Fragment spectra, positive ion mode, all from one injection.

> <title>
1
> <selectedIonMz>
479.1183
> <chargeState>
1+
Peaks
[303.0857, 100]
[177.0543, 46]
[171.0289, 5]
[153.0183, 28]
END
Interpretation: Ion formula C22H23O12+; adduct and structure open. Confidence 1.00. RT = 3.4 min

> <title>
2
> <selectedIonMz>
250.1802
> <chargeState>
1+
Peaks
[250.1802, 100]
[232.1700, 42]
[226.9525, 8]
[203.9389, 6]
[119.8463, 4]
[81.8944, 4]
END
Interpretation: Ion formula C15H24NO2+; adduct and structure open. Confidence 0.98. RT = 3.1 min

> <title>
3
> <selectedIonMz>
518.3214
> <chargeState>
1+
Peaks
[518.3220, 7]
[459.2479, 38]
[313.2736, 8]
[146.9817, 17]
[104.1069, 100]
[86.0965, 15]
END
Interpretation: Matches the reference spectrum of LPC 16:0: C24H50NO7P, ion [M+Na]+. RT = 6.2 min

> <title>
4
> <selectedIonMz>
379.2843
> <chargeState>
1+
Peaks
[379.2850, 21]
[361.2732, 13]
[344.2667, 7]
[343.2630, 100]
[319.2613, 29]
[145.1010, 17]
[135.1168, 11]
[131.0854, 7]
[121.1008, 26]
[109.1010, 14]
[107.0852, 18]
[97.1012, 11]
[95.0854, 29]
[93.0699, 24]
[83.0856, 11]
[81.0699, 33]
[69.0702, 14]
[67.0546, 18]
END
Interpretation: Level 3: related to the [M+H-H2O]+ ion of cholic acid, CC(CCC(=O)O)C1CCC2C3C(O)CC4CC(O)CCC4(C)C3CC(O)C12C, with -C (-12.0000 Da). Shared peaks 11, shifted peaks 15. Ion formula C23H39O4+. Treat the relationship as a lead only. RT = 8.2 min

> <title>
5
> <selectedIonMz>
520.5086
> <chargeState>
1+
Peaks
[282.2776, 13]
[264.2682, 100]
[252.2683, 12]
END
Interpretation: Lipid: Cer 18:1;O2/16:0 (C34H67NO3, [M+H-H2O]+). RT = 9.3 min

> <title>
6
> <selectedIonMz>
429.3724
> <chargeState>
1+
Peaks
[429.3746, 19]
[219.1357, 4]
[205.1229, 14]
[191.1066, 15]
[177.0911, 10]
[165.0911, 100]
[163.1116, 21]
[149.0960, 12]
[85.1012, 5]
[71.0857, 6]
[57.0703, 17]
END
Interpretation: Ion formula C29H49O2+; adduct and structure open. Likely class: Prenol lipids. Confidence 0.99. RT = 11.7 min.
Candidates, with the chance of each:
12% Cc1c(C)c2c(c(C)c1O)C=CC(C)(CCCC(C)CCCC(C)CCCC(C)C)O2 as [M+H]+
9% Tocopherylquinone, CC1=C(C)C(=O)C(CCC(C)(O)CCCC(C)CCCC(C)CCCC(C)C)=C(C)C1=O as [M+H-H2O]+
4% Cc1c(C)c2c(c(C)c1O)CCC(C)(CCCC(C)CCCC(C)CCCC(C)(C)O)O2 as [M+H-H2O]+
3% 13-hydroxy-alpha-tocopherol, Cc1c(C)c2c(c(C)c1O)CCC(C)(CCCC(C)CCCC(C)CCCC(C)CO)O2 as [M+H-H2O]+
72% not listed

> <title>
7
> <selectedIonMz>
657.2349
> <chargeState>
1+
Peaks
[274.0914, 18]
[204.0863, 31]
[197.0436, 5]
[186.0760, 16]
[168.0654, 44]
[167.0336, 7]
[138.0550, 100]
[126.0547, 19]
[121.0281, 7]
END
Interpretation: [M+H-H2O]+ of C25H42N2O19: 3'-SLN, CC(=O)NC1C(O)OC(CO)C(OC2OC(CO)C(O)C(OC3(C(=O)O)CC(O)C(NC(C)=O)C(C(O)C(O)CO)O3)C2O)C1O, or an isomer much like it. Likely class: Organooxygen compounds. Confidence 0.99. RT = 4.3 min.
Candidates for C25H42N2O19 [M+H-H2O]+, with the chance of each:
10% Adgggg, CC(=O)NC1C(O)CC(OC2C(O)C(CO)OC(OC3C(O)C(CO)OC(O)C3NC(C)=O)C2O)(C(=O)O)OC1C(O)C(O)CO
9% beta-Galp-(1->3)-[beta-Neup5Ac-(2->6)]-GalpNAc, CC(=O)NC1C(O)CC(OCC2OC(O)C(NC(C)=O)C(OC3OC(CO)C(O)C(O)C3O)C2O)(C(=O)O)OC1C(O)C(O)CO
8% 3'-SLN, CC(=O)NC1C(O)OC(CO)C(OC2OC(CO)C(O)C(OC3(C(=O)O)CC(O)C(NC(C)=O)C(C(O)C(O)CO)O3)C2O)C1O
7% CC(=O)NC1C(O)OC(COC2(C(=O)O)CC(O)C(NC(C)=O)C(C(O)C(O)CO)O2)C(OC2OC(CO)C(O)C(O)C2O)C1O
66% not listed

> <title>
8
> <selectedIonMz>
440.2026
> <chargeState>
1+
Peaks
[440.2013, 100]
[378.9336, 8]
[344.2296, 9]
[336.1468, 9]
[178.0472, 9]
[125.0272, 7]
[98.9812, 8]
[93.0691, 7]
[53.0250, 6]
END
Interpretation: Not annotated. RT = 5.6 min

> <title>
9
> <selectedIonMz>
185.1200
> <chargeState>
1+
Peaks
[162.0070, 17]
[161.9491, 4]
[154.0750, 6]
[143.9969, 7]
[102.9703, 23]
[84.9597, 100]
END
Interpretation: Not annotated. RT = 2.9 min

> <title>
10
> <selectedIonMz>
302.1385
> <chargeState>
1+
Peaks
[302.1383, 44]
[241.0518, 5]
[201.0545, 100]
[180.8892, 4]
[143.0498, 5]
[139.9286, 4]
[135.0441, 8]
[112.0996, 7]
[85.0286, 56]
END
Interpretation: Ion formula C17H20NO4+; adduct and structure open. Confidence 0.99. RT = 4.1 min

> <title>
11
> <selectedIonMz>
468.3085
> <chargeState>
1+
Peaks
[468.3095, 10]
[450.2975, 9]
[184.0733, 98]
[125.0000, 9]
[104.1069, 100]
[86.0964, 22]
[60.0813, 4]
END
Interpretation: LPC 14:0, C22H46NO7P, [M+H]+; lysophosphatidylcholine by its class-specific fragments. Branching and the place of the chain on the backbone are not determined. RT = 5.6 min

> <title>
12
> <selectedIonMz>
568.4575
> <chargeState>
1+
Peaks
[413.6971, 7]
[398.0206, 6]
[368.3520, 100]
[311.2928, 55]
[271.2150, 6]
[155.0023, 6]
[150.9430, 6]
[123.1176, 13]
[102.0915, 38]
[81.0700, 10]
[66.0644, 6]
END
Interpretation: C33H62NO6+; most likely C33H61NO6 as [M+H]+. No structure assigned. Confidence 0.95. RT = 7.9 min.
Candidates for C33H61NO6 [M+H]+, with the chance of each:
22% CCCCCCCCCCCCCCCCCC(=O)OCCN1C(C)(C)CC(OC(=O)CCC(=O)O)CC1(C)C (in silico)
78% not listed

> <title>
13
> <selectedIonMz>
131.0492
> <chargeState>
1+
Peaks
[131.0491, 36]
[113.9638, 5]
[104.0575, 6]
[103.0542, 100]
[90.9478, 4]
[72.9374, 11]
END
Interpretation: Ion formula C9H7O+; adduct and structure open. Confidence 1.00. RT = 3.1 min.
Candidates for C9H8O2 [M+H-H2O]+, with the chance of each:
14% Cinnamic acid, O=C(O)C=Cc1ccccc1
86% not listed

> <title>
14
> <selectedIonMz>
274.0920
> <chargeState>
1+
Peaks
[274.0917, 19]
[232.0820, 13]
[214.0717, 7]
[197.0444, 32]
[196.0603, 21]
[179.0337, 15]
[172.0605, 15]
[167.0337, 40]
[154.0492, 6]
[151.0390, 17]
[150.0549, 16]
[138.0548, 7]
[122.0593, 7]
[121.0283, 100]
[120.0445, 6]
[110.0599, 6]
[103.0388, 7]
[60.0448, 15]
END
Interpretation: Ion formula C11H16NO7+; adduct and structure open. Confidence 1.00. RT = 4.3 min

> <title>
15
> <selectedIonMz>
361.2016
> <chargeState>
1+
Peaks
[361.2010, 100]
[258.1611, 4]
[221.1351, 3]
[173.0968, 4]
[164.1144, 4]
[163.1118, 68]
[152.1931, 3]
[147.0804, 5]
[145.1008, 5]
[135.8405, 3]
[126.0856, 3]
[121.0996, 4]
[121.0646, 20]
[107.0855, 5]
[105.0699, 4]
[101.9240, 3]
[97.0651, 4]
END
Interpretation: [M+H]+ of C21H28O5. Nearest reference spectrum Cortisone, CC12CCC(=O)C=C1CCC1C2C(=O)CC2(C)C1CCC2(O)C(=O)CO; the fit is partial, so an isomer is as likely. RT = 3.9 min

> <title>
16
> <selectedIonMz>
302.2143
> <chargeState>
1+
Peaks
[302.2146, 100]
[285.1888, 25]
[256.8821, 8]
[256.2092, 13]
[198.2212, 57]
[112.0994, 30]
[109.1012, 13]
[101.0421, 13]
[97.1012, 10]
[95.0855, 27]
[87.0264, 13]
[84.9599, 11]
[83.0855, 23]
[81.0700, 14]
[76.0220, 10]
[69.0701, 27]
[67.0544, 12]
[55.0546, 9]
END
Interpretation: C16H32NO2S+; most likely C16H31NO2S as [M+H]+. No structure assigned. Confidence 0.96. RT = 6.0 min.
Candidates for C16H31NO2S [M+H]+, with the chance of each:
44% 2-dodecyl-1,3-thiazolidine-4-carboxylic acid, CCCCCCCCCCCCC1NC(C(=O)O)CS1
4% CCCCCCCCCCC(C)C1NC(C(=O)O)CS1 (in silico)
52% not listed

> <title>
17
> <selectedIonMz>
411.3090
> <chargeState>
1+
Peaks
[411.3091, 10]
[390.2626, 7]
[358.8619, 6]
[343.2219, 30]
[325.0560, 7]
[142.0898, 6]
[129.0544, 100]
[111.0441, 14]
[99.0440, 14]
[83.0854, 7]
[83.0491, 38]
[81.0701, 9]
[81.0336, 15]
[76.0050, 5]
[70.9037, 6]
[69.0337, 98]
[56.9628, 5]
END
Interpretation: Ion formula C24H43O5+; adduct and structure open. Confidence 0.93. RT = 7.5 min.
Candidates, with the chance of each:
30% Sorbitan monooleate, CCCCCCCCC=CCCCCCCCC(=O)OCC(O)C1OCC(O)C1O as [M+H-H2O]+
15% CCCCCCCCC=CCCCCCCCC(=O)OC1COC2C(O)COC12 as [M+H]+
4% CCCCCCCCC=CCCCCCCCC(=O)OC(CO)C1OCC(O)C1O as [M+H-H2O]+
51% not listed

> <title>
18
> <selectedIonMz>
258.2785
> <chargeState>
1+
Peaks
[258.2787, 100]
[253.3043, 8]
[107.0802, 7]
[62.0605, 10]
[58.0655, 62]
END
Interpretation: Ion formula C16H36NO+; adduct and structure open. Confidence 0.99. RT = 11.9 min

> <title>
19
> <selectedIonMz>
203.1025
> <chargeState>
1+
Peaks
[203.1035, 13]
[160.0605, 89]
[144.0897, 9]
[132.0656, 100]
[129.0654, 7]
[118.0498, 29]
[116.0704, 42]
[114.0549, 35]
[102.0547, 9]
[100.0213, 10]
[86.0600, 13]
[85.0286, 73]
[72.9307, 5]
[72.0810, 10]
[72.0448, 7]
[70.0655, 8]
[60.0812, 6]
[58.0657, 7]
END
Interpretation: Ion formula C8H15N2O4+; adduct and structure open. Confidence 0.98. RT = 0.6 min

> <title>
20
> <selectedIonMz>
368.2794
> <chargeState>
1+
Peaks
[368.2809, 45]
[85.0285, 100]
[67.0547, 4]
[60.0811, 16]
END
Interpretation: Ion formula C21H38NO4+; adduct and structure open. Confidence 0.99. RT = 5.3 min

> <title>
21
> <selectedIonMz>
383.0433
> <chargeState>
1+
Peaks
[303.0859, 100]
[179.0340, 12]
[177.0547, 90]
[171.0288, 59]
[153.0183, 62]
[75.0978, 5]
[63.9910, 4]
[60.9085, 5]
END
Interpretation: C16H15O9S+; most likely C16H14O9S as [M+H]+. No structure assigned. Confidence 0.99. RT = 3.7 min.
Candidates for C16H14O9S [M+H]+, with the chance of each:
8% hesperetin 3'-O-sulfate, COc1ccc(C2CC(=O)c3c(O)cc(O)cc3O2)cc1OS(=O)(=O)O
3% Hesperetin 5-sulfate, COc1ccc(C2CC(=O)c3c(cc(O)cc3OS(=O)(=O)O)O2)cc1O
3% COc1ccc(C=CC(=O)c2c(O)cc(O)cc2O)cc1OS(=O)(=O)O
86% not listed

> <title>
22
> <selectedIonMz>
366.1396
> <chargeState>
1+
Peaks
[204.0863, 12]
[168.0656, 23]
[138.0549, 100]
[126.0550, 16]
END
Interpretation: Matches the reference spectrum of Gal.beta.1-4GlcNAc. Formula C14H25NO11, ion [M+H-H2O]+, structure CC(=O)NC1C(O)OC(CO)C(OC2OC(CO)C(O)C(O)C2O)C1O. Regioisomers cannot be ruled out by MS2. RT = 4.3 min

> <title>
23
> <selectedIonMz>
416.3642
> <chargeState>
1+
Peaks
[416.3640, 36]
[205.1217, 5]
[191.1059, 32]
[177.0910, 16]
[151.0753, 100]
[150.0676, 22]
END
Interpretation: No confident match or formula. RT = 9.9 min

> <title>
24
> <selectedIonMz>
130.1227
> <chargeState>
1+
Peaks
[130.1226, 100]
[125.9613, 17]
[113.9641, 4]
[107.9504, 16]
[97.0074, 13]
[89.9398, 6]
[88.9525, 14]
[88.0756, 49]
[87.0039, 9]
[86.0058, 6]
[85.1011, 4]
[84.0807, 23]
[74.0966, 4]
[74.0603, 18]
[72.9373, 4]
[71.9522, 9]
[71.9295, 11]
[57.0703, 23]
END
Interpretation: C7H16NO+; most likely C7H15NO as [M+H]+. No structure assigned. Confidence 0.94. RT = 3.3 min.
Candidates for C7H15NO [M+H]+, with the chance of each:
31% Heptanamide, CCCCCCC(N)=O
69% not listed

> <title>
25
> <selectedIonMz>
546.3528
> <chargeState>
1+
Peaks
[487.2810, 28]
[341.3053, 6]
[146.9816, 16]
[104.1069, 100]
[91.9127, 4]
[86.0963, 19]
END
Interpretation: C26H54NO7P, seen as [M+Na]+: LPC 18:0. RT = 6.8 min

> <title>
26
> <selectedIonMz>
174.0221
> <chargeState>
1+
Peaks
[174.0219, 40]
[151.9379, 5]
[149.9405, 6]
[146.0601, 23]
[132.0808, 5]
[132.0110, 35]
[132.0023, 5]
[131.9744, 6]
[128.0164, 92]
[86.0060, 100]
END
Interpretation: C6H8NO3S+; most likely C6H7NO3S as [M+H]+. No structure assigned. Confidence 0.76. RT = 1.1 min.
Candidates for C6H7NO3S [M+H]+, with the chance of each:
21% CC(=O)C1=NC(C(=O)O)CS1 (in silico)
7% 7-oxo-4-thia-1-azabicyclo[3.2.0]heptane-2-carboxylic acid, O=C(O)C1CSC2CC(=O)N21
72% not listed

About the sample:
Organism or sample type: Homo sapiens
Acquired on: Q Exactive
Time: Visit1
Extract: methanol-water (4:1)
Sampling clock time: 17:20
Material: blood plasma
Clinical group: sleep deprivation
Method: C18 positive mode Q Exactive
Dataset: ONR Primary - Human-Plasma
Repository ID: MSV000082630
